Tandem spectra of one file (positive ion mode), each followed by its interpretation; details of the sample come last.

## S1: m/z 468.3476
86.0960/8979 [C5H12N+]
89.0593/2168
132.1015/10000 [C6H14NO2+]
209.1322/3650 [C16H17+]
209.2092/1958
213.1637/2296 [C16H21+]
214.1435/2717 [C11H20NO3+]
227.1428/2659 [C16H19O+]
227.1794/1744 [C17H23+]
279.1494/8789
319.2423/4873 [C24H31+ loss of C6H15NO3]
337.2526/7524 [C24H33O+ loss of C6H13NO2]
396.2734/2141
468.3448/3350 [C30H46NO3+ precursor]
Ion formula C30H46NO3+; adduct and structure open. Likely class: Steroids and steroid derivatives. Estimated probability 0.99. It comes off at 530 s.

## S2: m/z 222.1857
55.0542/2061 [C4H7+ loss of C10H17NO]
57.0698/1649 [C4H9+ loss of C10H15NO]
67.0541/3633 [C5H7+ loss of C9H17NO]
69.0698/10000 [C5H9+ loss of C9H15NO]
81.0697/1681 [C6H9+ loss of C8H15NO]
109.1012/5645 [C8H13+ loss of C6H11NO]
124.0758/4438 [C7H10NO+ loss of C7H14]
138.0551/2876
138.0914/2441 [C8H12NO+ loss of C6H12]
152.1436/2920 [C10H18N+ loss of C4H6O]
165.0249/1036
166.1230/9790 [C10H16NO+ loss of C4H8]
194.1911/1990 [C13H24N+ loss of CO]
222.1858/2015 [C14H24NO+ precursor]
Ion formula C14H24NO+; adduct and structure open. Estimated probability 1.00. It comes off at 535 s.

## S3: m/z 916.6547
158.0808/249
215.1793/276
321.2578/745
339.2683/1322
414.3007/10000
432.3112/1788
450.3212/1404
Unknown. It comes off at 528 s.

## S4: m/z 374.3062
81.0698/3721
95.0854/3438
100.0756/6309 [C5H10NO+]
107.0854/4343 [C8H11+]
121.1011/3445 [C9H13+]
135.1168/5757 [C10H15+]
147.1169/4324 [C11H15+]
149.1325/3906 [C11H17+]
161.1325/4526 [C12H17+]
201.1640/3975 [C15H21+ loss of C9H19NO2]
215.1797/5791 [C16H23+ loss of C8H17NO2]
321.2583/5146 [C24H33+ loss of 2 H2O + NH3]
339.2689/6758 [C24H35O+ loss of H2O + NH3]
356.2953/10000 [C24H38NO+ loss of H2O]
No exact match. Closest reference: glycodeoxycholic acid, CC(CCC(=O)NCC(=O)O)C1CCC2C3CCC4CC(O)CCC4(C)C3CC(O)C12C ([M+H-H2O]+ 432.3108), shifted by -58.0055 (-C2H2O2). That gives C24H40NO2+. The scaffold is a hypothesis. It comes off at 531 s.

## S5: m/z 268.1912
55.0544/316
67.0543/431 [C5H7+]
69.0699/2935 [C5H9+ loss of C10H17NO3]
96.0809/229
109.1013/1516 [C8H13+ loss of C7H13NO3]
124.0759/1401 [C7H10NO+ loss of C8H16O2]
137.0963/440 [C9H13O+ loss of C6H13NO2]
138.1280/373
152.1437/1281 [C10H18N+ loss of C5H8O3]
154.1230/585 [C9H16NO+ loss of C6H10O2]
166.1230/10000 [C10H16NO+ loss of C5H10O2]
180.1387/1030 [C11H18NO+ loss of C4H8O2]
194.1907/2289 [C13H24N+ loss of C2H2O3]
222.1859/8564 [C14H24NO+ loss of CH2O2]
Ion C15H26NO3+, likely [M+H]+ of C15H25NO3; structure open. Likely class: Carboxylic acids and derivatives. Estimated probability 0.94. It comes off at 533 s.

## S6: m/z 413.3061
81.0697/3057 [C6H9+]
95.0854/4175 [C7H11+]
101.0595/3406 [C5H9O2+]
113.0960/2988 [C7H13O+]
145.1012/5449 [C11H13+]
147.1168/3027 [C11H15+]
159.1170/5356 [C12H15+]
161.1326/2869 [C12H17+]
180.1749/4297
213.1643/4678 [C16H21+]
241.1958/2922 [C18H25+ loss of C9H16O3]
255.2113/3115 [C19H27+ loss of C8H14O3]
300.1974/4114
413.3073/10000 [C27H41O3+ precursor]
Ion formula C27H41O3+; adduct and structure open. Likely class: Steroids and steroid derivatives. Estimated probability 1.00. It comes off at 536 s.

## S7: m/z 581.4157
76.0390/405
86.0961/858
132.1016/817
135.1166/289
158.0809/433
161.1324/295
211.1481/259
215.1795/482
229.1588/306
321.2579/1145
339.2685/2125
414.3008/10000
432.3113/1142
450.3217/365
Not annotated. It comes off at 526 s.

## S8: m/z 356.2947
81.0698/6680 [C6H9+]
95.0855/5835 [C7H11+]
100.0756/10000 [C5H10NO+]
107.0855/7153 [C8H11+]
109.1012/5986 [C8H13+]
121.1012/6089 [C9H13+]
135.1169/8374 [C10H15+]
147.1169/6675 [C11H15+]
149.1325/5815 [C11H17+]
161.1326/6987 [C12H17+ loss of C12H21NO]
211.1485/5908 [C16H19+ loss of C8H19NO]
215.1798/8423 [C16H23+ loss of C8H15NO]
339.2688/6616 [C24H35O+ loss of NH3]
356.2951/9062 [C24H38NO+ precursor]
Ion formula C24H38NO+; adduct and structure open. Likely class: Steroids and steroid derivatives. Estimated probability 0.99. It comes off at 532 s.

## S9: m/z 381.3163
81.0698/5503 [C6H9+]
95.0855/6504 [C7H11+]
107.0855/6768 [C8H11+]
109.1012/10000 [C8H13+]
119.0855/4893 [C9H11+]
127.1118/6592 [C8H15O+]
133.1012/4521 [C10H13+]
145.1013/8989 [C11H13+]
147.1170/4333 [C11H15+]
159.1172/7476 [C12H15+]
213.1644/5898 [C16H21+ loss of C11H20O]
227.1802/4441 [C17H23+ loss of C10H18O]
363.3062/4370 [C27H39+ loss of H2O]
381.3176/8618 [C27H41O+ precursor]
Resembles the [M+H-H2O]+ spectrum of 24-oxocholesterol (LMST01010133) (CC(C)C(=O)CCC(C)C1CCC2C3CC=C4CC(O)CCC4(C)C3CCC12C, m/z 383.3308); the precursor differs by -H2. That gives C27H41O+. The scaffold is a hypothesis. It comes off at 529 s.

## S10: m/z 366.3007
61.0107/289
69.0698/290
87.0262/461
109.1012/275
133.0318/2568
136.1121/1677 [C9H14N+]
150.1279/632 [C10H16N+]
178.1593/1092 [C12H20N+ loss of C10H20O3]
179.1668/426
180.1750/393
234.2222/2866 [C16H28N+ loss of C6H12O3]
264.1965/327
294.2434/10000 [C18H32NO2+ loss of C4H8O]
366.3016/705 [C22H40NO3+ precursor]
Ion formula C22H40NO3+; adduct and structure open. Estimated probability 0.98. It comes off at 531 s.

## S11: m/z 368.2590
69.0699/196 [C5H9+]
103.0542/292 [C8H7+]
107.0492/287 [C7H7O+]
156.1748/127
182.0975/135
196.1125/255 [C14H14N+ loss of C10H20O2]
211.1227/201
220.2062/583 [C15H26N+ loss of C9H8O2]
254.1905/4519 [C18H24N+ loss of C6H10O2]
268.2061/258 [C19H26N+ loss of C5H8O2]
294.2424/163
295.2461/445
296.2496/1108 [C22H32+•]
368.2585/10000 [C24H34NO2+ precursor]
Ion formula C24H34NO2+; adduct and structure open. Estimated probability 0.90. It comes off at 529 s.

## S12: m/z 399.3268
81.0698/4434 [C6H9+]
95.0855/6479 [C7H11+]
107.0855/4924 [C8H11+]
109.1012/7700 [C8H13+]
127.1118/7534 [C8H15O+]
145.1013/10000 [C11H13+]
159.1171/5879 [C12H15+]
180.1750/7534
213.1644/5161 [C16H21+ loss of C11H22O2]
223.1236/4758
227.1802/4600 [C17H23+ loss of C10H20O2]
253.1960/4602 [C19H25+ loss of C8H18O2]
286.1815/7671
381.3176/9590
Ion formula C27H43O2+; adduct and structure open. Likely class: Steroids and steroid derivatives. Estimated probability 1.00. It comes off at 530 s.

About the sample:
Organism or sample type: Burkholderia
Mass spectrometer: Orbitrap ID-X
Study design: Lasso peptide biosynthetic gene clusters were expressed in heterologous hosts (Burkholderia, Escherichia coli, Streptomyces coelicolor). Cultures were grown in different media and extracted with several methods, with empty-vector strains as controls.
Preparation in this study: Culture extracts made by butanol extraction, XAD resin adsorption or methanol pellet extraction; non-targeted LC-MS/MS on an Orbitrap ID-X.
Method: Orbitrap ID-X LC-MS/MS
Medium: 2S4G
Extract: butanol
Title: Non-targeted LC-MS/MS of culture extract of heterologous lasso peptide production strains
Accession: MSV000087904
